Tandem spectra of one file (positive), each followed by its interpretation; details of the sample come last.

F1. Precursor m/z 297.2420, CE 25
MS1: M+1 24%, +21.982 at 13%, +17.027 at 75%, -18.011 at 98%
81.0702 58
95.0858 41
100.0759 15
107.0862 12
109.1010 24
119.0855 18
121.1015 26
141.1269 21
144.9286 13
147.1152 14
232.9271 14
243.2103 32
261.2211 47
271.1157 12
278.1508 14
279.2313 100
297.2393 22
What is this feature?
Ion formula C18H33O3+; adduct and structure open. Retention 3.8 min.
Peaks:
  279.2313 = C18H31O2+ loss of H2O
  261.2211 = C18H29O+ loss of 2 H2O
  243.2103 = C18H27+ loss of 3 H2O
  141.1269 = C9H17O+
  121.1015 = C9H13+
  119.0855 = C9H11+
  109.1010 = C8H13+
  107.0862 = C8H11+
  95.0858 = C7H11+
  81.0702 = C6H9+

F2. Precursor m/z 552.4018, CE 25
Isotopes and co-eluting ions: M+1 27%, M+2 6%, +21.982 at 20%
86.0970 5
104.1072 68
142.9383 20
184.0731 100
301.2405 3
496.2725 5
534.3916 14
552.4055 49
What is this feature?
Level 3: LPC 20:0 | C28H58NO7P | [M+H]+. The spectrum gives chain length, not branching or attachment site. Retention 3.8 min.
Peaks:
  552.4055 = precursor
  534.3916 = C28H57NO6P+ loss of H2O
  184.0731 = C5H15NO4P+
  104.1072 = C5H14NO+
  86.0970 = C5H12N+

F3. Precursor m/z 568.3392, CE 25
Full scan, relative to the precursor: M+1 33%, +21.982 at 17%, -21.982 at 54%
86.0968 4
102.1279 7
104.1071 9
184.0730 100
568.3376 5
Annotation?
Lipid: LPC 22:6 (C30H50NO7P, [M+H]+). Retention 3.9 min.
Peaks:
  568.3376 = precursor
  184.0730 = C5H15NO4P+
  104.1071 = C5H14NO+
  102.1279 = C6H16N+

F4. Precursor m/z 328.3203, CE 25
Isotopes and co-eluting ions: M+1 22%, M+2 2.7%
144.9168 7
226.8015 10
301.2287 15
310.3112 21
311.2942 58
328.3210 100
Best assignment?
Ion formula C20H42NO2+; adduct and structure open. Retention 3.8 min.
Peaks:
  328.3210 = precursor
  311.2942 = C20H39O2+ loss of NH3
  310.3112 = C20H40NO+ loss of H2O

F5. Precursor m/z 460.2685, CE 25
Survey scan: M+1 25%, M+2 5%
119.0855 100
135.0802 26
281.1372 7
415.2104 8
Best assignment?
Unknown. Retention 3.9 min.

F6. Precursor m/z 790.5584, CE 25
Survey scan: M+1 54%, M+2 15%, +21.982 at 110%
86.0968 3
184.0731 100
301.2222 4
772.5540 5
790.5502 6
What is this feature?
Likely formula C42H80NO10P ([M+H]+, ion C42H81NO10P+). Class: Glycerophospholipids. Retention 3.8 min.
Peaks:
  772.5540 = C42H79NO9P+ loss of H2O
  184.0731 = C5H15NO4P+

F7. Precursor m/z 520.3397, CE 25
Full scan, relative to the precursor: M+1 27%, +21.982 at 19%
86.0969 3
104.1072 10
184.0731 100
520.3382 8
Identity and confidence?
Fragments are those of a lysophosphatidylcholine. Mass fits LPC 18:2, C26H50NO7P, as [M+H]+. Retention 3.9 min.
Peaks:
  520.3382 = precursor
  184.0731 = C5H15NO4P+
  104.1072 = C5H14NO+

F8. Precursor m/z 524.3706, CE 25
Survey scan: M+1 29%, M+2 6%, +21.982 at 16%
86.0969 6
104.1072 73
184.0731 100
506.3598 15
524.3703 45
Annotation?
LPC 18:0, C26H54NO7P, [M+H]+; lysophosphatidylcholine by its class-specific fragments. Retention 3.9 min.
Peaks:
  524.3703 = precursor
  506.3598 = C26H53NO6P+ loss of H2O
  184.0731 = C5H15NO4P+
  104.1072 = C5H14NO+
  86.0969 = C5H12N+

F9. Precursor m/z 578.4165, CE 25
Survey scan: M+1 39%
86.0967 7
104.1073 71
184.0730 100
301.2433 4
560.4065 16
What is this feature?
LPC 22:1, C30H60NO7P, [M+H]+; lysophosphatidylcholine by its class-specific fragments. Retention 3.9 min.
Peaks:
  560.4065 = C30H59NO6P+ loss of H2O
  184.0730 = C5H15NO4P+
  104.1073 = C5H14NO+
  86.0967 = C5H12N+

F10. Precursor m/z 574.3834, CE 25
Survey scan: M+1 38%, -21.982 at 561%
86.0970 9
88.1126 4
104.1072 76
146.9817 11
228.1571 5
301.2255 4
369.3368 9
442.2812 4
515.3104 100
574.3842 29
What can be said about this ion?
Likely formula C28H58NO7P ([M+Na]+, ion C28H58NNaO7P+). Class: Glycerophospholipids. Retention 3.9 min.
Peaks:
  574.3842 = precursor
  515.3104 = C25H49NaO7P+ loss of C3H9N
  369.3368 = C23H45O3+
  228.1571 = C10H23NNaO3+
  146.9817 = C2H5NaO4P+
  104.1072 = C5H14NO+
  88.1126 = C5H14N+
  86.0970 = C5H12N+

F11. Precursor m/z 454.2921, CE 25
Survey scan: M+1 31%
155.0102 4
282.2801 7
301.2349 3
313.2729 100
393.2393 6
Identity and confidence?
[M+H]+ of LPE 16:0, C21H44NO7P (rule-based lipid annotation). Retention 3.9 min.
Peaks:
  393.2393 = C19H38O6P+ loss of C2H7NO
  282.2801 = C18H36NO+
  155.0102 = C3H8O5P+

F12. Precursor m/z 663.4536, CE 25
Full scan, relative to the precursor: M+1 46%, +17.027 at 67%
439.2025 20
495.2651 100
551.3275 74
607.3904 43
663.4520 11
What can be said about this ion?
C42H63O4P, seen as [M+H]+. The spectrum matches Tris(2,4-di-tert-butylphenyl)phosphate, CC(C)(C)c1ccc(OP(=O)(Oc2ccc(C(C)(C)C)cc2C(C)(C)C)Oc2ccc(C(C)(C)C)cc2C(C)(C)C)c(C(C)(C)C)c1 (MSI level 2). Class: Organic phosphoric acids and derivatives. Retention 3.9 min.
Peaks:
  663.4520 = precursor
  607.3904 = C38H56O4P+ loss of C4H8
  551.3275 = C34H48O4P+
  495.2651 = C30H40O4P+
  439.2025 = C26H32O4P+

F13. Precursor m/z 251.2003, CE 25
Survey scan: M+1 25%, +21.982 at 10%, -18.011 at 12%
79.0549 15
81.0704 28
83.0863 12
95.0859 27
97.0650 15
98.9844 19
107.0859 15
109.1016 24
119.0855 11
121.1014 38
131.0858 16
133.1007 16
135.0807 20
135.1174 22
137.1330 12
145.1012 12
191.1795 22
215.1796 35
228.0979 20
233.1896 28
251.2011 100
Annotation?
Ion formula C16H27O2+; adduct and structure open. Retention 3.9 min.
Peaks:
  251.2011 = precursor
  233.1896 = C16H25O+ loss of H2O
  215.1796 = C16H23+ loss of 2 H2O
  191.1795 = C14H23+ loss of C2H4O2
  137.1330 = C10H17+
  135.1174 = C10H15+
  135.0807 = C9H11O+
  133.1007 = C10H13+
  131.0858 = C10H11+
  121.1014 = C9H13+
  119.0855 = C9H11+
  109.1016 = C8H13+
  107.0859 = C8H11+
  97.0650 = C6H9O+
  95.0859 = C7H11+
  83.0863 = C6H11+
  81.0704 = C6H9+
  79.0549 = C6H7+

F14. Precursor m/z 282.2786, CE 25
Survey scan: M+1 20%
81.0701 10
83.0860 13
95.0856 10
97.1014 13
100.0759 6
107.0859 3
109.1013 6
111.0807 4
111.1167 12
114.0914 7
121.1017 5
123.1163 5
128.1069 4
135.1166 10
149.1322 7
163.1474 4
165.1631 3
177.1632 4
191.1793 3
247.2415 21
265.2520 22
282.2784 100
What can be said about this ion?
FA 18:1 amide, C18H35NO, [M+H]+ (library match). Belongs to fatty acid amide. Retention 3.8 min.
Peaks:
  282.2784 = precursor
  265.2520 = C18H33O+ loss of NH3
  247.2415 = C18H31+ loss of H2O + NH3
  149.1322 = C11H17+
  135.1166 = C10H15+
  128.1069 = C7H14NO+
  123.1163 = C9H15+
  121.1017 = C9H13+
  114.0914 = C6H12NO+
  111.1167 = C8H15+
  111.0807 = C7H11O+
  109.1013 = C8H13+
  107.0859 = C8H11+
  100.0759 = C5H10NO+
  97.1014 = C7H13+
  95.0856 = C7H11+
  83.0860 = C6H11+
  81.0701 = C6H9+

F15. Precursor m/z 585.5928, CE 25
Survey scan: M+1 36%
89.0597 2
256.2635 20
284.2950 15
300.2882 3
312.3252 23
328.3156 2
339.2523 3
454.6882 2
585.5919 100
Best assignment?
Unknown. Retention 3.9 min.

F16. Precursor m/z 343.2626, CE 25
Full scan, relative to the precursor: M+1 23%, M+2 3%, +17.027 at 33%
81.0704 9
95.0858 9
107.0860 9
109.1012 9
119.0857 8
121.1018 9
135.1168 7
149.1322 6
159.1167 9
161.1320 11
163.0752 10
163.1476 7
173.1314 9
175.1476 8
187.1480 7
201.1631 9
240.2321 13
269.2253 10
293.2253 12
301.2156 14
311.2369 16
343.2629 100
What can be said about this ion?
Ion formula C23H35O2+; adduct and structure open. Retention 3.9 min.
Peaks:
  343.2629 = precursor
  311.2369 = C22H31O+ loss of CH4O
  301.2156 = C20H29O2+ loss of C3H6
  187.1480 = C14H19+
  175.1476 = C13H19+
  163.1476 = C12H19+
  163.0752 = C10H11O2+
  161.1320 = C12H17+
  159.1167 = C12H15+
  149.1322 = C11H17+
  135.1168 = C10H15+
  121.1018 = C9H13+
  119.0857 = C9H11+
  109.1012 = C8H13+
  107.0860 = C8H11+
  95.0858 = C7H11+
  81.0704 = C6H9+

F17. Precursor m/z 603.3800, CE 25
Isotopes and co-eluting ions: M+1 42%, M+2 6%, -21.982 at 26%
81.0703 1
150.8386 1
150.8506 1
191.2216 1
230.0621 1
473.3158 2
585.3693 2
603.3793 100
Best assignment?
Not annotated. Retention 3.9 min.

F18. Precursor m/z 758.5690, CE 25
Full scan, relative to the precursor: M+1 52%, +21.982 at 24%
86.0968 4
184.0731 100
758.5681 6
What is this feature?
[M+H]+ of PC 34:2, C42H80NO8P (rule-based lipid annotation). Retention 3.9 min.
Peaks:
  758.5681 = precursor
  184.0731 = C5H15NO4P+
  86.0968 = C5H12N+

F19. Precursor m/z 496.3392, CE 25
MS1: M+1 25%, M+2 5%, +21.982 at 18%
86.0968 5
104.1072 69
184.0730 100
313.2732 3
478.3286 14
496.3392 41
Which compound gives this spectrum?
lysophosphatidylcholine; LPC 16:0; C24H50NO7P; [M+H]+. Retention 3.8 min.
Peaks:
  496.3392 = precursor
  478.3286 = C24H49NO6P+ loss of H2O
  184.0730 = C5H15NO4P+
  104.1072 = C5H14NO+
  86.0968 = C5H12N+

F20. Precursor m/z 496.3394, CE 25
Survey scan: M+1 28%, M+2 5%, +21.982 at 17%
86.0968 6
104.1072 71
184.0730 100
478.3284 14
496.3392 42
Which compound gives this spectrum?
[M+H]+ of LPC 16:0, C24H50NO7P (rule-based lipid annotation). Retention 3.9 min.
Peaks:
  496.3392 = precursor
  478.3284 = C24H49NO6P+ loss of H2O
  184.0730 = C5H15NO4P+
  104.1072 = C5H14NO+
  86.0968 = C5H12N+

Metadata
Sample origin: Mus musculus
Instrument: Thermo Q Exactive Plus Orbitrap
Sample metadata: treatment: 24 h fasting, no NAC; material: liver; genotype: wild type; method: positive mode, reversed phase C18; chromatography: Reversed phase; ACQUITY UPLC CSH C18 (100 x 2.1mm,1.7um)
Dataset: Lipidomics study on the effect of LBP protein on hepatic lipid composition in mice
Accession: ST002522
